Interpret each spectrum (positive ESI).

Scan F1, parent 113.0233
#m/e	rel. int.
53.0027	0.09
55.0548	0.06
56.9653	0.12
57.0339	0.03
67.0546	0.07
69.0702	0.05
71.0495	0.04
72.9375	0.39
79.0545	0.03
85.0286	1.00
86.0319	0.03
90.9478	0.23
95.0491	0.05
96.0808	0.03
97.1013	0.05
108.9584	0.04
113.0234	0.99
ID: Ion formula C5H5O3+; adduct and structure open. It comes off at 0.4 min.
Assigned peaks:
m/z 53.0027 C3HO+ (loss of C2H4O2)
m/z 85.0286 C4H5O2+ (loss of CO)
m/z 113.0234 C5H5O3+ precursor

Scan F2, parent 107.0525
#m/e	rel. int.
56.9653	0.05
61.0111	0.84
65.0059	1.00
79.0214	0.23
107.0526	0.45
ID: Ion C4H11OS+, likely [M+H]+ of C4H10OS; structure open. It comes off at 0.5 min.
Candidates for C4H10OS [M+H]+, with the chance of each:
Diethyl sulfoxide, CCS(=O)CC: 31%
C=[SH](=O)CCC: 4%
not listed: 65%
Assigned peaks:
m/z 61.0111 C2H5S+ (loss of C2H6O)
m/z 65.0059 CH5OS+ (loss of C3H6)
m/z 79.0214 C2H7OS+ (loss of C2H4)
m/z 107.0526 C4H11OS+ precursor

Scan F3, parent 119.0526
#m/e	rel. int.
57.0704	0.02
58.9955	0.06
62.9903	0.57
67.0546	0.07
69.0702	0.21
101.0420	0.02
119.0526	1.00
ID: Ion C5H11OS+, likely [M+H]+ of C5H10OS; structure open. It comes off at 0.5 min.
Candidates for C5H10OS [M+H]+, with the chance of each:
3-methyl-1-sulfinylbutane, CC(C)CC=S=O: 41%
1-sulfinylpentane, CCCCC=[S+][O-] (in silico): 6%
2-methyl-1-sulfinylbutane, CCC(C)C=S=O: 5%
not listed: 48%
Assigned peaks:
m/z 58.9955 C2H3S+ (loss of C3H8O)
m/z 62.9903 CH3OS+ (loss of C4H8)
m/z 67.0546 C5H7+ (loss of H4OS)
m/z 69.0702 C5H9+ (loss of H2OS)
m/z 119.0526 C5H11OS+ precursor

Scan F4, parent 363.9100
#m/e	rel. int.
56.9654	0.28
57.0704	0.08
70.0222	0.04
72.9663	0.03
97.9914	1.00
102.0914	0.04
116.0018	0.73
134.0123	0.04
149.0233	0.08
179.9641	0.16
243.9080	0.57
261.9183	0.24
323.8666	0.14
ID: No annotation. It comes off at 0.6 min.

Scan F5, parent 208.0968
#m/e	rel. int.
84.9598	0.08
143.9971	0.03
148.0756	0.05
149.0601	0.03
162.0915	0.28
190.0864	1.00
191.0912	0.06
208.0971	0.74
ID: Ion C11H14NO3+, likely [M+H]+ of C11H13NO3; structure open. It comes off at 0.7 min.
Assigned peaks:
m/z 148.0756 C9H10NO+ (loss of C2H4O2)
m/z 162.0915 C10H12NO+ (loss of CH2O2)
m/z 190.0864 C11H12NO2+ (loss of H2O)
m/z 208.0971 C11H14NO3+ precursor

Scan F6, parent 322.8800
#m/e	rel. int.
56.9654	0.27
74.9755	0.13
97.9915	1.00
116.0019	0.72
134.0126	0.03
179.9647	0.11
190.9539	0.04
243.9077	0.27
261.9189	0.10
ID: No confident match or formula. It comes off at 0.8 min.

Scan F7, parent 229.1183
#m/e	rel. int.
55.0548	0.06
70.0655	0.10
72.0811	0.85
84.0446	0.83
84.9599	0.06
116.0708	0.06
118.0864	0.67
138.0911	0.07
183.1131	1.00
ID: Ion formula C10H17N2O4+; adduct and structure open. Class: Carboxylic acids and derivatives. It comes off at 0.8 min.
Candidates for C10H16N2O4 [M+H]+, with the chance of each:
Pyroglutamylvaline, CC(C)C(NC(=O)C1CCC(=O)N1)C(=O)O: 29%
3-(3,6-dioxo-5-propan-2-ylpiperazin-2-yl)propanoic acid, CC(C)C1NC(=O)C(CCC(=O)O)NC1=O: 7%
not listed: 64%
Assigned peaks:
m/z 55.0548 C4H7+
m/z 70.0655 C4H8N+
m/z 72.0811 C4H10N+
m/z 84.0446 C4H6NO+
m/z 116.0708 C5H10NO2+
m/z 118.0864 C5H12NO2+
m/z 138.0911 C8H12NO+ (loss of C2H5NO3)
m/z 183.1131 C9H15N2O2+ (loss of CH2O2)

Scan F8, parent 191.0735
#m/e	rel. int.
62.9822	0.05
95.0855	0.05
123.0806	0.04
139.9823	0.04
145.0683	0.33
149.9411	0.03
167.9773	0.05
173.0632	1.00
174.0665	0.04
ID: Best ion formula, uncertain: C8H15O3S+. It comes off at 0.9 min.
Assigned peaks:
m/z 95.0855 C7H11+ (loss of CH4O3S)
m/z 145.0683 C7H13OS+ (loss of CH2O2)
m/z 173.0632 C8H13O2S+ (loss of H2O)

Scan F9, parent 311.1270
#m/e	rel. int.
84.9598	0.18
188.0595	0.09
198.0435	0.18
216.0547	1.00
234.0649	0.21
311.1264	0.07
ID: Unassigned. It comes off at 1.0 min.

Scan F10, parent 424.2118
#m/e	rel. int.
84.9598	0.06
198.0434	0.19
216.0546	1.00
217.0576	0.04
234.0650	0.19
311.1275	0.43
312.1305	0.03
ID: Unassigned. It comes off at 1.0 min.

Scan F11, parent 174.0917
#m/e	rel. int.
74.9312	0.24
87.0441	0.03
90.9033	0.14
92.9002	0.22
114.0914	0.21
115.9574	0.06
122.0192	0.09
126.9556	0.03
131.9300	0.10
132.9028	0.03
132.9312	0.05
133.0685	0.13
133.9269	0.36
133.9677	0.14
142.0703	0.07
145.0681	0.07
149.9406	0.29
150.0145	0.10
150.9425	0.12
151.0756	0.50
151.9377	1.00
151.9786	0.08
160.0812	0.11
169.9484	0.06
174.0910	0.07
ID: Not annotated. It comes off at 1.0 min.

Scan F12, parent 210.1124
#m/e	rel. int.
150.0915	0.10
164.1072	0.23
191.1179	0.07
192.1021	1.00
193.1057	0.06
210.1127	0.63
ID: Ion C11H16NO3+, likely [M+H]+ of C11H15NO3; structure open. It comes off at 1.0 min.
Candidates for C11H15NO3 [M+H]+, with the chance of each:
C=CC1C(O)OC=C2C(=O)N(C)CCC21: 12%
1-methyl-2-oxo-1-azaspiro[4.5]dec-6-ene-9-carboxylic acid, CN1C(=O)CCC12C=CCC(C(=O)O)C2: 5%
not listed: 83%
Assigned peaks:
m/z 150.0915 C9H12NO+ (loss of C2H4O2)
m/z 164.1072 C10H14NO+ (loss of CH2O2)
m/z 192.1021 C11H14NO2+ (loss of H2O)
m/z 210.1127 C11H16NO3+ precursor

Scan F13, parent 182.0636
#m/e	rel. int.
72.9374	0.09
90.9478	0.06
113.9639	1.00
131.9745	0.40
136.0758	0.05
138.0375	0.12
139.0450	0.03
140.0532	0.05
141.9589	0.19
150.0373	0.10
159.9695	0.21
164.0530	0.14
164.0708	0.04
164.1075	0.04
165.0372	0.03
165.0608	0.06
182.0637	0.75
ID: No annotation. It comes off at 1.1 min.

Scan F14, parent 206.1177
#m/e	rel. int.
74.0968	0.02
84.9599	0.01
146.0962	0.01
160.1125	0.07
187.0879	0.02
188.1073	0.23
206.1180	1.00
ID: Ion C12H16NO2+, likely [M+H]+ of C12H15NO2; structure open. It comes off at 1.2 min.
Assigned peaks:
m/z 74.0968 C4H12N+
m/z 160.1125 C11H14N+ (loss of CH2O2)
m/z 188.1073 C12H14NO+ (loss of H2O)
m/z 206.1180 C12H16NO2+ precursor

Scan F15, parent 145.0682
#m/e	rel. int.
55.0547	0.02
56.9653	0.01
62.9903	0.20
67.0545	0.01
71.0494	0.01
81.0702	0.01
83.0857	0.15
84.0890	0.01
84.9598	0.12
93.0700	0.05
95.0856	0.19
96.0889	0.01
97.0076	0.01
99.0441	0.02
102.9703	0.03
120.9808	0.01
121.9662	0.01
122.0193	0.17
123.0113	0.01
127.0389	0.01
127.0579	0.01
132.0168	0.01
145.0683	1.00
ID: Ion formula C7H13OS+; adduct and structure open. It comes off at 1.4 min.
Assigned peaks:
m/z 55.0547 C4H7+ (loss of C3H6OS)
m/z 62.9903 CH3OS+ (loss of C6H10)
m/z 67.0545 C5H7+ (loss of C2H6OS)
m/z 81.0702 C6H9+ (loss of CH4OS)
m/z 83.0857 C6H11+ (loss of CH2OS)
m/z 93.0700 C7H9+ (loss of H4OS)
m/z 95.0856 C7H11+ (loss of H2OS)
m/z 127.0579 C7H11S+ (loss of H2O)
m/z 145.0683 C7H13OS+ precursor

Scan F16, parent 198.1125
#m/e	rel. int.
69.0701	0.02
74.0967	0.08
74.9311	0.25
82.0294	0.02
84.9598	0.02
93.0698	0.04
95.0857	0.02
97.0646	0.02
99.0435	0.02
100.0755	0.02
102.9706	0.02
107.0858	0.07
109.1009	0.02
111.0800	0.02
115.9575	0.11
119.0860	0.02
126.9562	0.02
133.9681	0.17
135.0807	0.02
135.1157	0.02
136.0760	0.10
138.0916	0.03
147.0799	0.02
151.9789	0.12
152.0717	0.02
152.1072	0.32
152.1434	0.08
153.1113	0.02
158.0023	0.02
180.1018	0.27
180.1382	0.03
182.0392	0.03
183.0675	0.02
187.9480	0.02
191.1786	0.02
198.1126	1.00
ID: Ion formula C10H16NO3+; adduct and structure open. It comes off at 1.5 min.
Assigned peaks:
m/z 69.0701 C5H9+
m/z 74.0967 C4H12N+
m/z 82.0294 C4H4NO+
m/z 93.0698 C7H9+
m/z 95.0857 C7H11+
m/z 97.0646 C6H9O+
m/z 99.0435 C5H7O2+ (loss of C5H9NO)
m/z 100.0755 C5H10NO+ (loss of C5H6O2)
m/z 107.0858 C8H11+ (loss of C2H5NO3)
m/z 109.1009 C8H13+ (loss of C2H3NO3)
m/z 111.0800 C7H11O+ (loss of C3H5NO2)
m/z 119.0860 C9H11+ (loss of CH5NO3)
m/z 135.0807 C9H11O+ (loss of CH5NO2)
m/z 136.0760 C8H10NO+ (loss of C2H6O2)
m/z 138.0916 C8H12NO+ (loss of C2H4O2)
m/z 152.0717 C8H10NO2+ (loss of C2H6O)
m/z 152.1072 C9H14NO+ (loss of CH2O2)
m/z 180.1018 C10H14NO2+ (loss of H2O)
m/z 198.1126 C10H16NO3+ precursor

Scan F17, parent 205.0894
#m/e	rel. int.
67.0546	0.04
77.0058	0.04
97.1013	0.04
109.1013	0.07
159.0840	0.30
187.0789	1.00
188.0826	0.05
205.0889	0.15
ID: Ion C9H17O3S+, likely [M+H]+ of C9H16O3S; structure open. It comes off at 1.6 min.
Assigned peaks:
m/z 97.1013 C7H13+
m/z 109.1013 C8H13+ (loss of CH4O3S)
m/z 159.0840 C8H15OS+ (loss of CH2O2)
m/z 187.0789 C9H15O2S+ (loss of H2O)
m/z 205.0889 C9H17O3S+ precursor

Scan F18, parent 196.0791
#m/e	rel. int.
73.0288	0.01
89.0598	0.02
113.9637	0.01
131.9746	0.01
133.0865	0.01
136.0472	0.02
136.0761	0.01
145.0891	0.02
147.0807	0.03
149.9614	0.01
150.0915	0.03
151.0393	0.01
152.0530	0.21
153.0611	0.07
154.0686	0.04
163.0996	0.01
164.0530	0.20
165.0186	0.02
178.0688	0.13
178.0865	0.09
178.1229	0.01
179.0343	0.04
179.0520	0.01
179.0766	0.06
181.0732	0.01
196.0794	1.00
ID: Ion C10H14NOS+, likely [M+H]+ of C10H13NOS; structure open. It comes off at 1.6 min.
Assigned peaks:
m/z 136.0761 C8H10NO+ (loss of C2H4S)
m/z 147.0807 C10H11O+ (loss of H3NS)
m/z 150.0915 C9H12NO+ (loss of CH2S)
m/z 152.0530 C8H10NS+ (loss of C2H4O)
m/z 153.0611 C8H11NS+•
m/z 154.0686 C8H12NS+ (loss of C2H2O)
m/z 164.0530 C9H10NS+ (loss of CH4O)
m/z 178.0688 C10H12NS+ (loss of H2O)
m/z 179.0520 C10H11OS+ (loss of NH3)
m/z 179.0766 C10H13NS+•
m/z 196.0794 C10H14NOS+ precursor

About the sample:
Source given for the study: environmental samples
Acquired on: Q Exactive
Preparation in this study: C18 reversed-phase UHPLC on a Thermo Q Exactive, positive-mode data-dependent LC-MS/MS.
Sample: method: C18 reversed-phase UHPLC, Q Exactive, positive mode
Project: EMP 500 Metabolomics
Tags: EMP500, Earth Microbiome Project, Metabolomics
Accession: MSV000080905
